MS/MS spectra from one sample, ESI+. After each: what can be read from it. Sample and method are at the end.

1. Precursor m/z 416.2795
{"ions": [[200.0919, 100, "C9H14NO4+"], [398.2695, 90, "C25H36NO3+ (H2O lost)"], [156.1020, 28, "C8H14NO2+"], [168.1019, 27, "C9H14NO2+"], [380.2592, 18, "C25H34NO2+ (2 H2O lost)"], [399.2724, 17], [161.1325, 15, "C12H17+"], [159.1169, 14, "C12H15+"], [344.2219, 14, "C21H30NO3+ (C4H8O lost)"], [326.2113, 14, "C21H28NO2+ (C4H10O2 lost)"], [119.0856, 13, "C9H11+"], [58.0654, 13], [229.1951, 11], [416.2808, 11, "C25H38NO4+ (precursor)"], [81.0700, 10, "C6H9+"], [188.0556, 9], [173.1325, 9], [163.1481, 9, "C12H19+"]]}
Annotation: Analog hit: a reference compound | CCC(C)c1c(O)c(C(=O)C2C3C(C)CC(C)CC3C=CC2C2(C)OC2C)c(O)n1C | [M+H]+ | delta -14.0157 | -CH2. Formula C25H37NO4, [M+H]+. Most simply one CH2 fewer (demethylated form or lower homolog), position undetermined. Treat the relationship as a lead only. tR 397 s.

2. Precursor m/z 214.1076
{"ions": [[172.0969, 100, "C8H14NO3+ (C2H2O lost)"], [214.1078, 27, "C10H16NO4+ (precursor)"], [57.0702, 11, "C4H9+ (C6H7NO4 lost)"], [86.0965, 7, "C5H12N+ (C5H4O4 lost)"], [85.0649, 7, "C5H9O+ (C5H7NO3 lost)"], [196.0968, 4, "C10H14NO3+ (H2O lost)"], [173.1004, 4]]}
Annotation: Composition C10H16NO4+; not identified further. Estimated probability 1.00. tR 373 s.

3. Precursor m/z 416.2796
{"ions": [[200.0920, 100, "C9H14NO4+"], [398.2704, 89, "C25H36NO3+ (H2O lost)"], [156.1021, 30, "C8H14NO2+"], [168.1021, 28, "C9H14NO2+"], [159.1170, 25, "C12H15+"], [119.0857, 20, "C9H11+"], [380.2596, 20, "C25H34NO2+ (2 H2O lost)"], [399.2745, 15], [344.2220, 15, "C21H30NO3+ (C4H8O lost)"], [326.2115, 14, "C21H28NO2+ (C4H10O2 lost)"], [161.1326, 14, "C12H17+"], [58.0655, 13], [188.0556, 11], [199.1479, 11, "C15H19+"], [416.2818, 10, "C25H38NO4+ (precursor)"], [182.0814, 10, "C9H12NO3+"], [173.1326, 10], [163.1483, 9, "C12H19+"]]}
Annotation: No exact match. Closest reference: a known compound, CCC(C)c1c(O)c(C(=O)C2C3C(C)CC(C)CC3C=CC2C2(C)OC2C)c(O)n1C ([M+H]+ 430.2952), shifted by -14.0157 (-CH2). So [M+H]+ of C25H37NO4. Most simply one CH2 fewer (demethylated form or lower homolog), position undetermined. The scaffold is a hypothesis. tR 386 s.

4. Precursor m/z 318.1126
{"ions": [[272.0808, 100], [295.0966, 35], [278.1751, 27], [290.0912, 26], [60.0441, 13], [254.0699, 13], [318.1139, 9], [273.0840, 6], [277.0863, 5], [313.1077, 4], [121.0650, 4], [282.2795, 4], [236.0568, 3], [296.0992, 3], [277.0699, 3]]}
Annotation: Not annotated. tR 393 s.

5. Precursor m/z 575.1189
{"ions": [[557.1076, 100, "C30H21O11+ (H2O lost)"], [270.0525, 87, "C15H10O5+•"], [575.1190, 34, "C30H23O12+ (precursor)"], [271.0589, 19], [558.1099, 19], [539.0978, 18, "C30H19O10+ (2 H2O lost)"], [243.0653, 17, "C14H11O4+"], [269.0449, 17, "C15H9O5+"], [241.0494, 12, "C14H9O4+"], [511.1028, 11, "C29H19O9+ (CH2O2 + H2O lost)"], [287.0555, 10, "C15H11O6+"], [501.1185, 9, "C28H21O9+ (C2H2O3 lost)"], [529.1130, 8, "C29H21O10+ (CH2O2 lost)"], [215.0703, 8, "C13H11O3+"], [288.0626, 7], [259.0605, 7, "C14H11O5+"], [513.1188, 6, "C29H21O9+ (CH2O3 lost)"], [483.1089, 6, "C28H19O8+ (C2H4O4 lost)"]]}
Annotation: Composition C30H23O12+; not identified further. Estimated probability 0.99. tR 367 s.

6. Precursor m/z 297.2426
{"ions": [[279.2320, 100, "C18H31O2+ (H2O lost)"], [95.0856, 92, "C7H11+"], [81.0700, 82, "C6H9+"], [109.1013, 63, "C8H13+ (C10H20O3 lost)"], [67.0544, 48, "C5H7+"], [57.0702, 47, "C4H9+"], [256.2637, 43], [99.0805, 40, "C6H11O+ (C12H22O2 lost)"], [127.1119, 34, "C8H15O+ (C10H18O2 lost)"], [71.0857, 34, "C5H11+"], [135.1170, 33, "C10H15+ (C8H18O3 lost)"], [123.1170, 32, "C9H15+ (C9H18O3 lost)"], [69.0701, 27, "C5H9+"], [121.1013, 26, "C9H13+ (C9H20O3 lost)"], [261.2216, 25, "C18H29O+ (2 H2O lost)"], [83.0856, 25, "C6H11+"], [107.0856, 23, "C8H11+ (C10H22O3 lost)"], [93.0700, 21, "C7H9+"]]}
Annotation: Composition C18H33O3+; not identified further. Estimated probability 1.00. tR 384 s.

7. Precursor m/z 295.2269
{"ions": [[179.1431, 100, "C12H19O+ (C6H12O2 lost)"], [71.0856, 41, "C5H11+"], [277.2163, 37, "C18H29O2+ (H2O lost)"], [99.0805, 37, "C6H11O+ (C12H20O2 lost)"], [135.1169, 36, "C10H15+ (C8H16O3 lost)"], [93.0700, 35, "C7H9+"], [81.0700, 31, "C6H9+"], [121.1013, 28, "C9H13+ (C9H18O3 lost)"], [107.0856, 25, "C8H11+ (C10H20O3 lost)"], [95.0856, 24, "C7H11+"], [79.0543, 17, "C6H7+"], [67.0544, 16, "C5H7+"], [151.1119, 12, "C10H15O+ (C8H16O2 lost)"], [149.1325, 11, "C11H17+ (C7H14O3 lost)"], [161.1325, 11, "C12H17+ (C6H14O3 lost)"], [119.0856, 10, "C9H11+ (C9H20O3 lost)"], [109.1013, 10, "C8H13+ (C10H18O3 lost)"], [105.0700, 10, "C8H9+ (C10H22O3 lost)"]]}
Annotation: [M+H]+ of FA 18:3;O, C18H30O3; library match, given at the level the spectrum supports. The places of the oxygens and of any double bond are not determined. (fatty acid). tR 399 s.

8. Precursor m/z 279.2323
{"ions": [[81.0700, 100, "C6H9+ (C12H22O2 lost)"], [95.0856, 95, "C7H11+ (C11H20O2 lost)"], [67.0544, 67, "C5H7+"], [279.2316, 66, "C18H31O2+ (precursor)"], [109.1013, 52, "C8H13+ (C10H18O2 lost)"], [123.1169, 35, "C9H15+ (C9H16O2 lost)"], [137.1326, 20, "C10H17+ (C8H14O2 lost)"], [121.1013, 13, "C9H13+ (C9H18O2 lost)"], [107.0856, 11, "C8H11+ (C10H20O2 lost)"], [69.0700, 11, "C5H9+"], [219.0657, 11], [93.0700, 11, "C7H9+ (C11H22O2 lost)"], [135.1170, 10, "C10H15+ (C8H16O2 lost)"], [173.1326, 10], [151.1483, 9, "C11H19+ (C7H12O2 lost)"], [261.2217, 8, "C18H29O+ (H2O lost)"], [83.0856, 8, "C6H11+ (C12H20O2 lost)"], [149.1325, 7, "C11H17+ (C7H14O2 lost)"]]}
Annotation: Composition C18H31O2+; not identified further. Estimated probability 1.00. tR 388 s.

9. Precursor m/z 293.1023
{"ions": [[257.0809, 100, "C15H13O4+ (2 H2O lost)"], [275.0916, 30, "C15H15O5+ (H2O lost)"], [229.0860, 23, "C14H13O3+ (CH2O2 + H2O lost)"], [239.0702, 9, "C15H11O3+ (3 H2O lost)"], [258.0844, 9], [201.0912, 7, "C13H13O2+ (C2H4O4 lost)"], [86.0601, 7], [213.0912, 6, "C14H13O2+ (CH4O4 lost)"], [231.1016, 5, "C14H15O3+ (CH2O3 lost)"], [95.0856, 5], [293.1017, 5, "C15H17O6+ (precursor)"], [211.0753, 4, "C14H11O2+ (CH6O4 lost)"], [81.0699, 4], [69.0336, 3]]}
Annotation: Tentative: Altenuene (C15H16O6, [M+H]+), COc1cc(O)c2c(c1)C1=CC(O)C(O)CC1(C)OC2=O, or a close isomer. (Organoheterocyclic compounds / Benzopyrans). tR 367 s.

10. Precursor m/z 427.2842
{"ions": [[367.2630, 100, "C25H35O2+ (C2H4O2 lost)"], [349.2526, 88, "C25H33O+ (C2H6O3 lost)"], [213.1276, 26, "C15H17O+"], [368.2664, 20], [350.2560, 16], [427.2833, 16, "C27H39O4+ (precursor)"], [321.2573, 15, "C24H33+ (C3H6O4 lost)"], [95.0877, 13], [135.1194, 12], [185.1326, 11, "C14H17+"], [107.0878, 11], [385.2739, 10, "C25H37O3+ (C2H2O lost)"], [109.1035, 9], [409.2731, 9, "C27H37O3+ (H2O lost)"], [163.1506, 9], [201.1639, 8, "C15H21+"], [231.1381, 8, "C15H19O2+ (C12H20O2 lost)"], [119.0879, 8]]}
Annotation: Composition C27H39O4+; not identified further. Estimated probability 0.99. tR 374 s.

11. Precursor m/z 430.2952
{"ions": [[214.1075, 100, "C10H16NO4+"], [412.2853, 86, "C26H38NO3+ (H2O lost)"], [170.1176, 30, "C9H16NO2+"], [182.1177, 27, "C10H16NO2+"], [269.1901, 24], [411.2891, 20], [430.2978, 18, "C26H40NO4+ (precursor)"], [394.2751, 18, "C26H36NO2+ (2 H2O lost)"], [413.2899, 17], [85.0648, 15], [113.0597, 14], [161.1325, 13, "C12H17+"], [119.0856, 12, "C9H11+"], [358.2377, 12, "C22H32NO3+ (C4H8O lost)"], [340.2269, 11, "C22H30NO2+ (C4H10O2 lost)"], [215.1110, 8], [253.1953, 8], [270.1934, 7]]}
Annotation: [M+H]+ of C26H39NO4; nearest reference CCC(C)c1c(O)c(C(=O)C2C3C(C)CC(C)CC3C=CC2C2(C)OC2C)c(O)n1C, or a close isomer. tR 365 s.

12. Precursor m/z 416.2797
{"ions": [[200.0919, 100, "C9H14NO4+"], [398.2716, 90], [156.1020, 29, "C8H14NO2+"], [168.1020, 28, "C9H14NO2+"], [119.0856, 25, "C9H11+"], [380.2601, 17], [188.0556, 17], [399.2747, 17], [161.1325, 16, "C12H17+"], [326.2114, 14, "C21H28NO2+ (C4H10O2 lost)"], [344.2218, 14, "C21H30NO3+ (C4H8O lost)"], [58.0655, 13, "C3H8N+"], [173.1325, 13, "C13H17+"], [213.1641, 12, "C16H21+"], [120.0656, 12, "C4H10NO3+"], [370.2389, 11, "C23H32NO3+ (C2H6O lost)"], [163.1482, 11, "C12H19+"], [102.0551, 10, "C4H8NO2+"]]}
Annotation: Likely formula C25H37NO4 ([M+H]+, ion C25H38NO4+). Estimated probability 0.97. tR 375 s.
Ranked candidates for C25H37NO4 [M+H]+: CC1CC(C)C2C(C=CC(C3(C)OC3C)C2C(=O)C2=C(O)N(C)C(C(C)C)C2=O)C1 22% | something else 78%

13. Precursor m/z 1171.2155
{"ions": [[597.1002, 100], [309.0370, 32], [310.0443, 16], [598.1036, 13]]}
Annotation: No confident match or formula. tR 392 s.

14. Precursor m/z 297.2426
{"ions": [[81.0700, 100, "C6H9+"], [95.0856, 100, "C7H11+"], [279.2321, 71, "C18H31O2+ (H2O lost)"], [109.1013, 57, "C8H13+ (C10H20O3 lost)"], [67.0544, 43, "C5H7+"], [99.0805, 40, "C6H11O+ (C12H22O2 lost)"], [256.2636, 32], [123.1169, 28, "C9H15+ (C9H18O3 lost)"], [71.0857, 24, "C5H11+"], [83.0856, 22, "C6H11+"], [121.1013, 21, "C9H13+ (C9H20O3 lost)"], [60.0447, 20], [69.0700, 20, "C5H9+"], [97.1012, 19, "C7H13+"], [147.1169, 19, "C11H15+ (C7H18O3 lost)"], [261.2215, 19, "C18H29O+ (2 H2O lost)"], [135.1170, 18, "C10H15+ (C8H18O3 lost)"], [107.0855, 17, "C8H11+ (C10H22O3 lost)"]]}
Annotation: Composition C18H33O3+; not identified further. Estimated probability 1.00. tR 372 s.

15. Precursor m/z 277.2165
{"ions": [[277.2162, 100, "C18H29O2+ (precursor)"], [93.0699, 68, "C7H9+ (C11H20O2 lost)"], [135.1169, 66, "C10H15+ (C8H14O2 lost)"], [179.1431, 65, "C12H19O+ (C6H10O lost)"], [235.1694, 63, "C15H23O2+ (C3H6 lost)"], [121.1012, 50, "C9H13+ (C9H16O2 lost)"], [107.0856, 46, "C8H11+ (C10H18O2 lost)"], [81.0699, 44, "C6H9+ (C12H20O2 lost)"], [71.0856, 42, "C5H11+"], [95.0856, 34, "C7H11+ (C11H18O2 lost)"], [79.0543, 31, "C6H7+ (C12H22O2 lost)"], [99.0805, 30, "C6H11O+ (C12H18O lost)"], [67.0544, 25, "C5H7+"], [149.1325, 22, "C11H17+ (C7H12O2 lost)"], [140.0343, 19], [236.1727, 19], [235.9879, 16], [151.1118, 15, "C10H15O+ (C8H14O lost)"]]}
Annotation: Composition C18H29O2+; not identified further. Estimated probability 1.00. tR 399 s.

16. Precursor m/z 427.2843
{"ions": [[267.1747, 100, "C19H23O+ (C8H16O3 lost)"], [427.2844, 74, "C27H39O4+ (precursor)"], [409.2736, 30, "C27H37O3+ (H2O lost)"], [268.1781, 13], [351.2319, 11, "C24H31O2+ (C3H8O2 lost)"], [173.0963, 11, "C12H13O+"], [113.0598, 10, "C6H9O2+"], [85.0649, 9, "C5H9O+"], [131.0857, 8, "C10H11+"], [214.1076, 8], [410.2760, 7], [297.2213, 5, "C21H29O+ (C6H10O3 lost)"], [107.0857, 5, "C8H11+"], [273.1854, 5, "C18H25O2+ (C9H14O2 lost)"], [391.2620, 4, "C27H35O2+ (2 H2O lost)"], [161.0963, 4, "C11H13O+"], [95.0856, 4], [95.0493, 3]]}
Annotation: Composition C27H39O4+; not identified further. Class: Steroids and steroid derivatives. Estimated probability 0.99. tR 388 s.

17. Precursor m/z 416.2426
{"ions": [[200.0919, 100, "C9H14NO4+"], [398.2673, 77], [188.0555, 52, "C7H10NO5+"], [416.2399, 48, "C24H34NO5+ (precursor)"], [271.2059, 41, "C19H27O+ (C5H7NO4 lost)"], [119.0856, 39, "C9H11+"], [173.1326, 33, "C13H17+"], [156.1021, 29, "C8H14NO2+"], [168.1020, 26, "C9H14NO2+"], [152.0343, 25, "C7H6NO3+"], [253.1951, 22, "C19H25+ (C5H9NO5 lost)"], [398.2287, 22], [157.1012, 22, "C12H13+"], [213.1639, 21, "C16H21+"], [102.0551, 20, "C4H8NO2+"], [161.1325, 20, "C12H17+"], [58.0655, 20, "C3H8N+"], [170.0448, 19, "C7H8NO4+"]]}
Annotation: Likely formula C24H33NO5 ([M+H]+, ion C24H34NO5+). Estimated probability 0.92. tR 369 s.

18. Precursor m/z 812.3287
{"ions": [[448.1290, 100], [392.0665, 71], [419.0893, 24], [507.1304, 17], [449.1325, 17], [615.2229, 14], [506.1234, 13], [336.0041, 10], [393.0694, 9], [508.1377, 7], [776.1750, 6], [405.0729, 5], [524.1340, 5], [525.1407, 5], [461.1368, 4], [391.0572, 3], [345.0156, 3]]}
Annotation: Not annotated. tR 396 s.

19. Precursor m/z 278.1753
{"ions": [[278.1753, 100, "C16H24NO3+ (precursor)"], [81.0700, 22, "C6H9+ (C10H15NO3 lost)"], [95.0856, 21, "C7H11+ (C9H13NO3 lost)"], [67.0544, 16, "C5H7+"], [140.0343, 15, "C6H6NO3+ (C10H18 lost)"], [109.1013, 13, "C8H13+ (C8H11NO3 lost)"], [123.1169, 9, "C9H15+ (C7H9NO3 lost)"], [154.0500, 5, "C7H8NO3+ (C9H16 lost)"], [137.1326, 5, "C10H17+ (C6H7NO3 lost)"], [97.1013, 4, "C7H13+ (C9H11NO3 lost)"], [208.0970, 4, "C11H14NO3+ (C5H10 lost)"], [219.0658, 4], [93.0700, 3, "C7H9+ (C9H15NO3 lost)"], [121.1013, 3, "C9H13+ (C7H11NO3 lost)"], [69.0700, 3, "C5H9+"], [236.1730, 3], [107.0856, 3, "C8H11+ (C8H13NO3 lost)"], [135.1169, 3, "C10H15+ (C6H9NO3 lost)"]]}
Annotation: Likely formula C16H23NO3 ([M+H]+, ion C16H24NO3+). Estimated probability 0.98. tR 387 s.
Ranked candidates for C16H23NO3 [M+H]+: Cordypyridone B, C=CC1(C)CC(C)CC(C)C1c1c(O)ccn(O)c1=O 18% | CC1CC(C)C2c3c(ccn(O)c3=O)OC(C)C2(C)C1 8% | Asperpyridone A, COn1ccc2c(c1=O)C1C(C)CC(C)CC1C(C)O2 4% | Hypocrellutin A, CC1CC(C)C2c3c(ccn(O)c3=O)OC(C)(C1)C2C 4% | Methyl pyridoxatin, C=CC1CC(C)CC(C)C1c1c(O)ccn(OC)c1=O 3% | something else 63%

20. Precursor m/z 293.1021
{"ions": [[257.0810, 100, "C15H13O4+ (2 H2O lost)"], [275.0916, 31, "C15H15O5+ (H2O lost)"], [229.0861, 23, "C14H13O3+ (CH2O2 + H2O lost)"], [239.0704, 10, "C15H11O3+ (3 H2O lost)"], [258.0844, 9], [201.0912, 7, "C13H13O2+ (C2H4O4 lost)"], [213.0912, 6, "C14H13O2+ (CH4O4 lost)"], [231.1016, 5, "C14H15O3+ (CH2O3 lost)"], [211.0756, 4, "C14H11O2+ (CH6O4 lost)"], [293.1024, 4, "C15H17O6+ (precursor)"], [95.0842, 3]]}
Annotation: [M+H]+, C15H16O6, COc1cc(O)c2c(c1)C1=CC(O)C(O)CC1(C)OC2=O, Altenuene [level 2]. Class: Benzopyrans. tR 378 s.

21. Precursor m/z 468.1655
{"ions": [[422.1599, 100, "C24H24NO6+ (CH2O2 lost)"], [154.0864, 70, "C8H12NO2+"], [450.1551, 47, "C25H24NO7+ (H2O lost)"], [309.0758, 44, "C18H13O5+ (C7H13NO3 lost)"], [257.0810, 40, "C15H13O4+"], [269.0810, 23, "C16H13O4+ (C9H13NO4 lost)"], [404.1491, 21, "C24H22NO5+ (CH2O2 + H2O lost)"], [423.1633, 16], [297.0759, 11, "C17H13O5+ (C8H13NO3 lost)"], [432.1442, 11, "C25H22NO6+ (2 H2O lost)"], [295.0605, 10, "C17H11O5+ (C8H15NO3 lost)"], [451.1582, 8], [86.0965, 7, "C5H12N+"], [166.0863, 7, "C9H12NO2+"], [322.1079, 6, "C19H16NO4+ (C6H10O4 lost)"], [156.1020, 6, "C8H14NO2+"], [313.0704, 6, "C17H13O6+ (C8H13NO2 lost)"], [321.0753, 5, "C19H13O5+ (C6H13NO3 lost)"]]}
Annotation: Composition C25H26NO8+; not identified further. Estimated probability 0.99. tR 379 s.

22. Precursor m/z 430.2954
{"ions": [[214.1075, 100, "C10H16NO4+"], [412.2849, 77, "C26H38NO3+ (H2O lost)"], [271.2059, 31], [170.1177, 30, "C9H16NO2+"], [182.1177, 24, "C10H16NO2+"], [413.2959, 19], [394.2744, 17, "C26H36NO2+ (2 H2O lost)"], [253.1952, 15], [430.2967, 14, "C26H40NO4+ (precursor)"], [161.1326, 12, "C12H17+"], [340.2271, 11, "C22H30NO2+ (C4H10O2 lost)"], [358.2376, 11, "C22H32NO3+ (C4H8O lost)"], [196.0967, 8, "C10H14NO3+"], [97.0649, 7, "C6H9O+"], [269.1902, 6], [225.1640, 6, "C17H21+"], [215.1109, 6], [163.1481, 6, "C12H19+"]]}
Annotation: C26H39NO4, [M+H]+, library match (level 2). SMILES CCC(C)c1c(O)c(C(=O)C2C3C(C)CC(C)CC3C=CC2C2(C)OC2C)c(O)n1C. tR 387 s.

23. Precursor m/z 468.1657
{"ions": [[422.1599, 100, "C24H24NO6+ (CH2O2 lost)"], [154.0863, 69, "C8H12NO2+"], [450.1549, 43, "C25H24NO7+ (H2O lost)"], [309.0757, 42, "C18H13O5+ (C7H13NO3 lost)"], [257.0810, 41, "C15H13O4+"], [404.1494, 22, "C24H22NO5+ (CH2O2 + H2O lost)"], [269.0811, 20, "C16H13O4+ (C9H13NO4 lost)"], [423.1631, 17], [427.2845, 11], [432.1442, 11, "C25H22NO6+ (2 H2O lost)"], [297.0756, 10, "C17H13O5+ (C8H13NO3 lost)"], [295.0607, 9, "C17H11O5+ (C8H15NO3 lost)"], [451.1582, 7], [86.0965, 7, "C5H12N+"], [156.1020, 6, "C8H14NO2+"], [313.2731, 6], [321.0741, 6], [322.1078, 5, "C19H16NO4+ (C6H10O4 lost)"]]}
Annotation: Likely formula C25H25NO8 ([M+H]+, ion C25H26NO8+). Estimated probability 0.94. tR 390 s.

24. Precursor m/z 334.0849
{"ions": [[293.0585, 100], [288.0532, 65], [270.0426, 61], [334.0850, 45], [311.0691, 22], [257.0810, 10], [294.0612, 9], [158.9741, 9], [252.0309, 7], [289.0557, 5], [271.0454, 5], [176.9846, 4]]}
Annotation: No annotation. tR 401 s.

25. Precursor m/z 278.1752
{"ions": [[278.1751, 100, "C16H24NO3+ (precursor)"], [140.0343, 14, "C6H6NO3+ (C10H18 lost)"], [81.0699, 10, "C6H9+ (C10H15NO3 lost)"], [95.0856, 9, "C7H11+ (C9H13NO3 lost)"], [219.0654, 7], [93.0699, 7, "C7H9+ (C9H15NO3 lost)"], [67.0544, 7, "C5H7+"], [121.1012, 6, "C9H13+ (C7H11NO3 lost)"], [154.0500, 6, "C7H8NO3+ (C9H16 lost)"], [109.1012, 5, "C8H13+ (C8H11NO3 lost)"], [107.0856, 5, "C8H11+ (C8H13NO3 lost)"], [135.1169, 4, "C10H15+ (C6H9NO3 lost)"], [147.1170, 4, "C11H15+ (C5H9NO3 lost)"], [133.1013, 4, "C10H13+ (C6H11NO3 lost)"], [69.0700, 4, "C5H9+"], [123.1168, 4, "C9H15+ (C7H9NO3 lost)"], [97.1012, 4, "C7H13+ (C9H11NO3 lost)"], [208.0969, 3, "C11H14NO3+ (C5H10 lost)"]]}
Annotation: Likely formula C16H23NO3 ([M+H]+, ion C16H24NO3+). Estimated probability 0.98. tR 364 s.
Ranked candidates for C16H23NO3 [M+H]+: Cordypyridone B, C=CC1(C)CC(C)CC(C)C1c1c(O)ccn(O)c1=O 18% | CC1CC(C)C2c3c(ccn(O)c3=O)OC(C)C2(C)C1 8% | Asperpyridone A, COn1ccc2c(c1=O)C1C(C)CC(C)CC1C(C)O2 4% | Hypocrellutin A, CC1CC(C)C2c3c(ccn(O)c3=O)OC(C)(C1)C2C 4% | Methyl pyridoxatin, C=CC1CC(C)CC(C)C1c1c(O)ccn(OC)c1=O 3% | something else 63%

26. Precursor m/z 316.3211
{"ions": [[316.3210, 100, "C19H42NO2+ (precursor)"], [106.0863, 22], [88.0758, 10], [57.0702, 5, "C4H9+"], [71.0856, 4, "C5H11+"], [70.0652, 3], [85.1012, 2, "C6H13+"], [298.3101, 1, "C19H40NO+ (H2O lost)"], [102.0916, 1]]}
Annotation: Composition C19H42NO2+; not identified further. Estimated probability 1.00. tR 371 s.

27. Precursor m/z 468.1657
{"ions": [[422.1600, 100, "C24H24NO6+ (CH2O2 lost)"], [154.0864, 73, "C8H12NO2+"], [450.1551, 45, "C25H24NO7+ (H2O lost)"], [257.0811, 42, "C15H13O4+"], [309.0759, 39, "C18H13O5+ (C7H13NO3 lost)"], [427.2844, 25], [269.0810, 21, "C16H13O4+ (C9H13NO4 lost)"], [404.1495, 21, "C24H22NO5+ (CH2O2 + H2O lost)"], [423.1634, 17], [432.1444, 11, "C25H22NO6+ (2 H2O lost)"], [295.0606, 10, "C17H11O5+ (C8H15NO3 lost)"], [297.0759, 10, "C17H13O5+ (C8H13NO3 lost)"], [178.0865, 9, "C10H12NO2+"], [451.1581, 8], [166.0863, 7, "C9H12NO2+"], [156.1021, 7, "C8H14NO2+"], [86.0965, 7, "C5H12N+"], [321.0750, 5, "C19H13O5+ (C6H13NO3 lost)"]]}
Annotation: Composition C25H26NO8+; not identified further. Estimated probability 0.99. tR 368 s.

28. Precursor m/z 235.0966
{"ions": [[235.0966, 100, "C13H15O4+ (precursor)"], [217.0861, 69, "C13H13O3+ (H2O lost)"], [191.0705, 49, "C11H11O3+ (C2H4O lost)"], [189.0912, 23, "C12H13O2+ (CH2O2 lost)"], [175.0756, 21, "C11H11O2+ (C2H4O2 lost)"], [161.0961, 14, "C11H13O+ (C2H2O3 lost)"], [185.0600, 11, "C12H9O2+ (CH6O2 lost)"], [195.0653, 7, "C10H11O4+ (C3H4 lost)"], [174.0677, 7, "C11H10O2+•"], [218.0898, 6], [179.1068, 4, "C11H15O2+ (C2O2 lost)"], [192.0741, 4], [57.0703, 4, "C4H9+ (C9H6O4 lost)"], [226.9514, 4], [207.0648, 3, "C11H11O4+ (C2H4 lost)"], [217.1215, 3], [81.0700, 3, "C6H9+ (C7H6O4 lost)"], [193.0495, 3, "C10H9O4+ (C3H6 lost)"]]}
Annotation: Likely formula C13H14O4 ([M+H]+, ion C13H15O4+). Estimated probability 0.84. tR 378 s.

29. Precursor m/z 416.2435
{"ions": [[200.0919, 100, "C9H14NO4+"], [398.2711, 84], [159.1170, 52, "C12H15+"], [156.1020, 28, "C8H14NO2+"], [168.1021, 25, "C9H14NO2+"], [199.1481, 22, "C15H19+"], [119.0856, 18, "C9H11+"], [217.1589, 18, "C15H21O+ (C9H13NO4 lost)"], [399.2747, 16], [380.2604, 16], [188.0556, 16, "C7H10NO5+"], [326.2114, 15, "C21H28NO2+ (C3H6O3 lost)"], [173.1326, 15, "C13H17+"], [182.0813, 14, "C9H12NO3+"], [416.2438, 14, "C24H34NO5+ (precursor)"], [126.0550, 14, "C6H8NO2+"], [161.1326, 14, "C12H17+"], [344.2223, 13, "C21H30NO3+ (C3H4O2 lost)"]]}
Annotation: Likely formula C24H33NO5 ([M+H]+, ion C24H34NO5+). Estimated probability 0.92. tR 380 s.

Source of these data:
Organism or sample type: Alternaria
MS platform: Q Exactive
Sample: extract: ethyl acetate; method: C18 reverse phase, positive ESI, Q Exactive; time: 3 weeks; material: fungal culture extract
Data set: Chemical and Genetic Fungal Diversity
Repository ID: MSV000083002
